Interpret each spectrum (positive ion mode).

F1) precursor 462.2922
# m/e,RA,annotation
85.0289,4,C4H5O2+
86.0970,6,
87.0446,19,C4H7O2+
89.0603,100,C4H9O2+
90.0636,5,
99.0445,5,C5H7O2+
101.0602,17,C5H9O2+
103.0392,6,C4H7O3+
107.0716,3,
120.0624,5,
131.0718,3,
133.0860,80,
134.0909,7,
137.0598,15,C8H9O2+
145.0859,18,C7H13O3+
151.0754,7,C9H11O2+
161.0598,4,C10H9O2+
163.0986,3,
166.0696,5,
169.0495,20,C8H9O4+
171.1517,3,
172.0629,3,
177.1122,19,
181.0495,4,C9H9O4+
189.1150,5,
193.0862,6,C11H13O3+
195.1225,6,C8H19O5+
196.0733,5,
207.1251,3,
211.0963,8,C11H15O4+
239.1481,5,C10H23O6+
251.1526,3,
285.1329,5,
403.1945,5,
445.2645,29,C19H41O11+
446.2692,9,
Best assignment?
Composition C19H44NO11+; not identified further. Confidence 0.98. Retention time: 2.1 min.

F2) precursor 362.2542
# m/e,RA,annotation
76.0399,100,C2H6NO2+
79.0548,9,C6H7+
81.0704,50,C6H9+
83.0861,11,C6H11+
89.0602,28,C4H9O2+
93.0703,18,C7H9+
95.0860,68,C7H11+
97.1016,9,C7H13+
107.0858,20,C8H11+
109.1015,59,C8H13+
111.0807,9,C7H11O+
119.0856,9,C9H11+
121.1013,24,C9H13+
123.1170,22,C9H15+
125.0962,10,C8H13O+
131.0855,9,C10H11+
133.0859,14,
133.1013,15,
135.1168,23,C10H15+
137.0960,8,C9H13O+
145.1012,12,C11H13+
149.1324,14,C11H17+
159.1167,13,C12H15+
167.0702,13,C9H11O3+
215.1793,32,C16H23+
233.1897,42,C16H25O+
234.1932,9,
248.1391,33,
251.2002,93,C16H27O2+
252.2036,20,
269.2111,11,C16H29O3+
280.2267,28,C17H30NO2+
308.2216,40,C18H30NO3+
309.2270,10,
326.2322,72,C18H32NO4+
327.2359,18,
Which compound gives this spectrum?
Ion C18H36NO6+, likely [M+H]+ of C18H35NO6; structure open. Confidence 0.98. Retention time: 2.9 min.
Possible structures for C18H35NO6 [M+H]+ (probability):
- O=C(O)CNC(=O)CCCCCCCC(O)C(O)CCCCCCO (in silico) (0.16)
- none of these (0.84)

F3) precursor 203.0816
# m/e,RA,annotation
130.0651,14,C9H8N+
131.0686,1,
157.0760,95,C10H9N2+
158.0795,12,
185.0708,3,
203.0814,100,precursor
Best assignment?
Composition C11H11N2O2+; not identified further. Confidence 1.00. Retention time: 3.0 min.

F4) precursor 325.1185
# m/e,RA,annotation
81.0705,9,C6H9+
83.0497,9,C5H7O+
85.0290,12,C4H5O2+
85.0654,8,C5H9O+
89.0602,10,
93.0703,14,C7H9+
95.0496,15,C6H7O+
95.0860,10,C7H11+
99.0445,23,C5H7O2+
99.0809,7,C6H11O+
105.0339,84,C7H5O+
106.0373,7,
107.0859,18,C8H11+
109.0651,17,C7H9O+
119.0857,7,C9H11+
121.1013,7,
123.0807,11,C8H11O+
125.0963,20,
127.0756,10,C7H11O2+
130.0652,18,C9H8N+
133.1011,7,
135.0804,7,C9H11O+
137.0599,10,C8H9O2+
143.1065,7,
149.0962,7,C10H13O+
153.0908,7,
157.0760,100,C10H9N2+
158.0601,20,C10H8NO+
158.0794,12,
163.0752,9,C10H11O2+
175.0867,64,C10H11N2O+
176.0903,8,
203.0815,98,C11H11N2O2+
204.0850,14,
279.1132,13,C17H15N2O2+
307.1876,7,
Identity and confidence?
Ion C18H17N2O4+, likely [M+H]+ of C18H16N2O4; structure open. Confidence 0.82. Retention time: 3.0 min.

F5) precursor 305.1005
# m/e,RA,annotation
81.0705,11,C6H9+
85.0289,13,C4H5O2+
85.0653,11,C5H9O+
86.0969,9,
87.0445,10,C4H7O2+
89.0610,12,
93.0703,11,C7H9+
95.0497,10,C6H7O+
97.0651,8,C6H9O+
99.0445,23,C5H7O2+
102.0917,14,
103.0393,11,C4H7O3+
107.0858,11,C8H11+
109.0650,13,C7H9O+
110.0718,8,
119.0495,9,C8H7O+
120.0621,11,
121.0652,11,C8H9O+
123.0805,9,C8H11O+
123.1169,12,
125.0961,8,C8H13O+
127.0405,14,
135.0806,9,C9H11O+
137.0597,87,C8H9O2+
138.0632,9,
139.0390,100,C7H7O3+
140.0441,9,
147.0441,13,C9H7O2+
149.0961,8,C10H13O+
151.0755,8,C9H11O2+
167.0699,11,C9H11O3+
179.0703,21,C10H11O3+
181.0494,32,C9H9O4+
193.1386,18,
221.0811,9,C12H13O4+
305.1032,10,precursor
Annotation?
Ion C16H17O6+, likely [M+H]+ of C16H16O6; structure open. Confidence 0.92. Retention time: 2.4 min.
Possible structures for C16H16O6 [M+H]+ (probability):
- Symplocosidin, COc1cc(C2Oc3cc(O)cc(O)c3CC2O)ccc1O (0.34)
- 4'-O-Methylcatechin, COc1ccc(C2Oc3cc(O)cc(O)c3CC2O)cc1O (0.19)
- Meciadanol, COC1Cc2c(O)cc(O)cc2OC1c1ccc(O)c(O)c1 (0.03)
- none of these (0.44)

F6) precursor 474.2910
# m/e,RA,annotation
86.0970,1,
87.0446,17,C4H7O2+
89.0602,100,C4H9O2+
90.0634,1,
103.0394,40,C4H7O3+
103.0755,1,
104.0427,2,
107.0706,2,
117.0912,1,
121.0859,1,
131.0704,7,C6H11O3+
133.0860,76,
134.0893,2,
147.0651,6,C6H11O4+
163.0964,2,
175.0964,5,C8H15O4+
177.1121,25,
178.1159,1,
191.0913,4,
207.1223,2,
219.1229,1,
221.1382,5,C10H21O5+
235.1175,5,C10H19O6+
239.1493,2,
279.1432,1,
283.1750,2,
327.2014,2,
371.2281,2,
383.2269,2,
411.2221,1,
415.2537,3,
429.2328,14,C18H37O11+
430.2361,4,
459.2796,12,
474.2876,8,precursor
What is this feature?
Ion C20H44NO11+, likely [M+NH4]+ of C20H40O11; structure open. Confidence 0.97. Retention time: 2.2 min.
Possible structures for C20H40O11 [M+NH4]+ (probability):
- CCOC(=O)COCCOCCOCCOCCOCCOCCOCCOCCO (in silico) (0.19)
- none of these (0.81)

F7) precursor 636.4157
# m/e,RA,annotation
87.0445,12,C4H7O2+
89.0602,100,C4H9O2+
90.0635,5,
117.0911,2,
131.0703,5,C6H11O3+
133.0860,75,
134.0893,6,
175.0964,3,
177.1120,24,
178.1155,3,
221.1382,5,C10H21O5+
265.1640,2,
283.1748,2,
309.1890,1,
547.3324,1,
591.3581,10,C26H55O14+
592.3615,4,
636.4159,11,precursor
What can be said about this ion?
Ion C28H62NO14+, likely [M+NH4]+ of C28H58O14; structure open. Class: Organooxygen compounds. Confidence 0.94. Retention time: 2.5 min.
Possible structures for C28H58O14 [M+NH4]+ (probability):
- CCOCCOCCOCCOCCOCCOCCOCCOCCOCCOCCOCCOCCOCCO (0.19)
- OCCOCCOCCOCCOCCOCCOCCCCOCCOCCOCCOCCOCCOCCO (in silico) (0.13)
- none of these (0.68)

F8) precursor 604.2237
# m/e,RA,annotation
81.0340,2,
85.0287,2,
86.0970,6,
97.0286,1,
109.0283,1,
110.0718,2,
123.0443,2,
140.0468,3,
149.0594,2,
155.0704,5,C8H11O3+
156.0768,3,
166.0672,2,
167.0702,11,C9H11O3+
168.0737,1,
171.0651,1,
177.0546,9,C10H9O3+
181.0495,100,C9H9O4+
182.0530,12,
185.1653,3,
191.0701,2,
192.0775,1,
199.0599,8,C9H11O5+
209.0809,9,C11H13O4+
213.1597,1,
227.0912,7,C11H15O5+
228.0961,1,
325.0919,6,C15H17O8+
326.0942,1,
343.1030,6,C15H19O9+
443.1689,4,
447.3460,1,
481.2632,1,
525.2879,4,
Best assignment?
Ion C26H38NO15+, likely [M+NH4]+ of C26H34O15; structure open. Confidence 0.99. Retention time: 2.1 min.
Possible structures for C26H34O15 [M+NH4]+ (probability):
- COc1cc(C(=O)OCC2OC(OC(CO)C(O)c3cc(OC)c(O)c(OC)c3)C(O)C(O)C2O)cc(OC)c1O (0.45)
- COc1cc(C(=O)OCC2OC(Oc3c(OC)cc(C(O)C(O)CO)cc3OC)C(O)C(O)C2O)cc(OC)c1O (in silico) (0.10)
- none of these (0.45)

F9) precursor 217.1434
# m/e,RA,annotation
79.0548,30,C6H7+
80.0581,2,
81.0704,15,C6H9+
83.0497,5,C5H7O+
83.0861,27,C6H11+
84.0893,2,
87.0446,2,
91.0546,2,
95.0859,2,
97.1016,82,C7H13+
98.1049,8,
101.0964,2,
105.0702,1,
107.0859,33,C8H11+
108.0891,3,
125.0962,54,C8H13O+
126.0996,6,
129.0700,4,C10H9+
131.0855,8,C10H11+
141.0699,4,
143.1066,7,C8H15O2+
151.0755,2,
156.0569,2,
157.0648,5,
158.0730,2,
159.0803,10,
169.0645,3,
173.0960,1,
174.0675,12,
175.0753,4,
186.0674,3,
187.0754,3,
189.0909,29,
191.1062,3,
201.0909,11,
217.1433,100,precursor
Identity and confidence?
Ion C11H21O4+, likely [M+H]+ of C11H20O4; structure open. Confidence 0.81. Retention time: 2.3 min.

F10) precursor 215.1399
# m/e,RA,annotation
79.0549,6,C6H7+
81.0705,7,C6H9+
83.0861,5,C6H11+
85.0402,4,C3H5N2O+
91.0547,4,C7H7+
93.0703,8,C7H9+
95.0496,4,
95.0860,23,C7H11+
97.1017,11,C7H13+
99.0446,3,
107.0859,8,C8H11+
109.1015,23,C8H13+
111.0809,3,
119.0857,6,C9H11+
125.0963,9,C8H13O+
135.1166,3,
136.1121,3,
137.0961,21,C9H13O+
145.0650,7,
145.1011,3,
152.1434,3,
154.1226,100,C9H16NO+
155.1067,31,C9H15O2+
155.1258,10,
156.1111,3,
157.0648,5,
172.1331,37,C9H18NO2+
173.0597,13,
173.1364,5,
180.1382,47,
181.1417,3,
197.0974,3,
197.1299,3,
198.1488,55,
199.1516,4,
215.1394,45,precursor
Which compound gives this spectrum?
Ion C10H19N2O3+, likely [M+H]+ of C10H18N2O3; structure open. Confidence 0.91. Retention time: 2.2 min.
Possible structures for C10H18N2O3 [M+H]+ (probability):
- Dethiobiotin, CC1NC(=O)NC1CCCCCC(=O)O (0.37)
- 2-[1-[(carbamoylamino)methyl]cyclohexyl]acetic acid, NC(=O)NCC1(CC(=O)O)CCCCC1 (0.04)
- none of these (0.59)

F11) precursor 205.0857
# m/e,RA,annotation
91.0547,2,
93.0704,1,
103.0547,2,
105.0703,1,
107.0498,1,
107.0860,1,
115.0545,14,C9H7+
116.0578,1,
117.0701,41,C9H9+
118.0734,4,
119.0856,2,
129.0703,2,
130.0412,1,
131.0855,1,
133.1014,1,
145.0648,100,C10H9O+
145.1014,2,
146.0682,14,
147.0441,1,
147.0807,1,
147.1165,1,
149.0961,3,
155.0603,13,
156.0643,2,
159.1170,2,
161.0597,7,C10H9O2+
161.0961,2,
163.0756,1,
173.0598,84,C11H9O2+
174.0631,12,
175.0387,1,
187.0749,1,
189.0911,1,
190.0624,22,C11H10O3+•
191.0659,3,
205.0859,21,precursor
What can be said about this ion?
Composition C12H13O3+; not identified further. Confidence 1.00. Retention time: 2.7 min.

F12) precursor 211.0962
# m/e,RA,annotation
81.0705,8,C6H9+
86.0970,23,
91.0547,7,C7H7+
93.0703,19,C7H9+
95.0495,10,C6H7O+
95.0860,14,C7H11+
97.0652,8,C6H9O+
99.0445,22,C5H7O2+
105.0702,10,C8H9+
107.0494,12,C7H7O+
107.0858,11,C8H11+
109.0650,13,C7H9O+
111.0806,8,C7H11O+
119.0857,10,C9H11+
121.0649,15,C8H9O+
123.0443,10,C7H7O2+
123.0805,11,C8H11O+
133.1012,16,
135.0804,13,C9H11O+
135.1168,10,
137.0962,9,C9H13O+
147.0803,9,C10H11O+
149.0597,36,C9H9O2+
151.0755,8,C9H11O2+
151.1120,9,
153.0910,21,C9H13O2+
155.0703,14,C8H11O3+
163.0752,8,C10H11O2+
165.0908,10,C10H13O2+
167.0702,100,C9H11O3+
168.0736,11,
179.0702,15,C10H11O3+
181.0858,28,C10H13O3+
193.0857,11,C11H13O3+
193.1220,11,
211.0960,54,precursor
What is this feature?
Precursor ion composition C11H15O4+; no structure assigned. Retention time: 2.3 min.

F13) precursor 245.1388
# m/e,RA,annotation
79.0548,8,C6H7+
81.0704,8,C6H9+
83.0497,2,
83.0861,22,C6H11+
84.0894,1,
85.0652,1,
91.0548,1,
93.0703,5,C7H9+
95.0860,1,
97.1016,79,C7H13+
98.1049,7,
101.0964,2,C6H13O+
107.0858,21,C8H11+
108.0892,2,
109.1015,5,C8H13+
111.0808,3,C7H11O+
117.0706,2,
119.0855,1,
124.0873,3,
125.0962,100,C8H13O+
126.0996,9,
135.0804,9,C9H11O+
136.0839,1,
143.1066,7,
153.0910,9,C9H13O2+
154.0942,1,
171.1014,19,C9H15O3+
172.1045,2,
189.1120,86,C9H17O4+
190.1153,11,
227.1274,10,
228.1306,2,
245.1380,75,precursor
Best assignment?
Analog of Diethyl 2-methyl-3-oxosuccinate (CCOC(=O)C(=O)C(C)C(=O)OCC); mass difference +42.0470, +C3H6. That gives C12H20O5 ([M+H]+). The scaffold is a hypothesis. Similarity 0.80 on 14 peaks. Retention time: 4.0 min.

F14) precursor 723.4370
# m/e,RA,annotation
87.0446,20,C4H7O2+
89.0602,100,C4H9O2+ (*CCOCCO)
90.0635,4,
117.0912,2,
131.0704,5,C6H11O3+
133.0860,58,
134.0893,4,
175.0965,3,
177.1121,13,
178.1154,1,
221.1387,2,
Identity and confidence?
[M+H]+ of C32H66O17: HO-PEG16-OH, OCCOCCOCCOCCOCCOCCOCCOCCOCCOCCOCCOCCOCCOCCOCCOCCO. Confidence 0.95. Retention time: 2.7 min.
Possible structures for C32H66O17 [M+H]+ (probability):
- HO-PEG16-OH, OCCOCCOCCOCCOCCOCCOCCOCCOCCOCCOCCOCCOCCOCCOCCOCCO (0.95)
- none of these (0.05)

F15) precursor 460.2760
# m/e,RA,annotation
84.0813,1,
86.0968,3,
87.0446,8,C4H7O2+
89.0602,100,C4H9O2+
90.0635,6,
97.0652,1,
99.0445,2,
103.0391,2,
107.0708,2,
109.0649,2,
110.0717,3,
111.0807,1,
117.0548,5,C5H9O3+
120.0621,3,
123.0443,1,
129.1021,2,
131.0706,4,
133.0860,67,
134.0893,7,
151.0391,1,
161.0809,1,
166.0673,3,
175.0965,2,
177.1121,19,
178.1151,3,
181.0497,3,
205.1068,6,C9H17O5+
221.1382,3,
266.1186,2,
283.1745,2,
327.2010,2,
415.2531,10,C18H39O10+
416.2566,3,
443.2467,4,
444.2501,2,
447.3432,2,
Identity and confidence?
Ion C19H42NO11+, likely [M+NH4]+ of C19H38O11; structure open. Confidence 0.93. Retention time: 2.5 min.
Possible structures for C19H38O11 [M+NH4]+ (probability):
- O=COCCOCCOCCOCCOCCOCCOCCOCCOCCO (in silico) (0.18)
- O=C(O)CCOCCOCCOCCOCCOCCOCCOCCOCCO (0.12)
- none of these (0.70)

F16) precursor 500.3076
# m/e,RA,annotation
80.0550,21,
81.0341,3,
81.0704,3,
85.0290,100,C4H5O2+
86.0322,5,
87.0446,20,C4H7O2+
89.0602,70,C4H9O2+
91.0394,8,C3H7O3+
93.0703,3,
95.0495,3,
95.0859,4,
97.0288,22,C5H5O2+
99.0444,11,C5H7O2+
102.0679,22,
105.0339,3,
107.0858,5,C8H11+
109.0288,8,C6H5O2+
109.0650,3,
109.1014,3,
119.0855,3,
123.0807,4,
124.0808,13,
125.0962,4,C8H13O+
127.0391,40,C6H7O3+
133.0860,39,
135.0809,3,
145.0495,74,C6H9O4+
146.0529,6,
146.0937,5,
149.0599,4,C9H9O2+
149.0961,3,
155.0970,3,
163.0602,13,C6H11O5+
177.1123,13,
227.1275,4,
447.3473,5,
What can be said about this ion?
Ion C22H46NO11+, likely [M+NH4]+ of C22H42O11; structure open. Confidence 0.92. Retention time: 4.0 min.

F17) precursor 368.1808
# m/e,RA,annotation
86.0968,1,
89.0602,3,
93.0703,1,
95.0495,1,
99.0445,3,
107.0858,1,
109.0652,2,
113.0599,2,
123.0804,1,
125.0965,1,
127.0752,1,
133.0859,1,
135.0804,1,
136.0504,2,
139.0502,1,
148.0504,6,C7H6N3O+
149.0967,1,
165.0912,1,
211.0951,1,
218.1287,43,C12H16N3O+
219.1320,7,
236.1392,100,C12H18N3O2+
237.1425,16,
238.1447,1,
349.1993,1,
351.2149,2,
368.1768,1,
Which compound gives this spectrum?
Ion C17H26N3O6+, likely [M+H]+ of C17H25N3O6; structure open. Confidence 0.93. Retention time: 2.5 min.
Possible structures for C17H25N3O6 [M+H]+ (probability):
- CCCCCC(O)c1cnc2ccn(C3OC(CO)C(O)C3O)c(=O)n12 (in silico) (0.15)
- none of these (0.85)

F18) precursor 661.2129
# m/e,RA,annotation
81.0340,3,
85.0289,1,
86.0977,1,
87.0446,2,
89.0602,10,C4H9O2+
95.0504,1,
99.0446,2,
109.0288,2,
123.0443,2,
133.0860,6,
137.0598,3,
140.0468,3,
149.0597,6,C9H9O2+
151.0389,16,C8H7O3+
152.0422,2,
155.0702,4,C8H11O3+
166.0676,2,
167.0719,1,
171.0654,2,
177.0546,36,C10H9O3+
177.1121,1,
178.0579,4,
181.0495,100,C9H9O4+
182.0529,11,
199.0599,7,C9H11O5+
207.0682,2,
209.0836,1,
241.0865,2,
273.1120,6,C16H17O4+
301.1068,9,C17H17O5+
302.1103,2,
319.1169,2,
325.0913,5,C15H17O8+
326.0945,1,
343.1017,3,
447.3544,1,
Identity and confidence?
Composition C32H37O15+; not identified further. Confidence 0.98. Retention time: 2.9 min.

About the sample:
Organism listed for the study: Homo sapiens
Instrument: Q Exactive
Study design: Swabs were taken from the skin of three volunteers and from surfaces of a car to map the chemistry of human habitats. The design compares body sites and car surfaces, with blanks as controls.
Preparation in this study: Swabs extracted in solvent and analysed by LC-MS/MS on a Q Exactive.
Run details: area: driver; material: car surface swab
Data set: MS Group 3 through 3
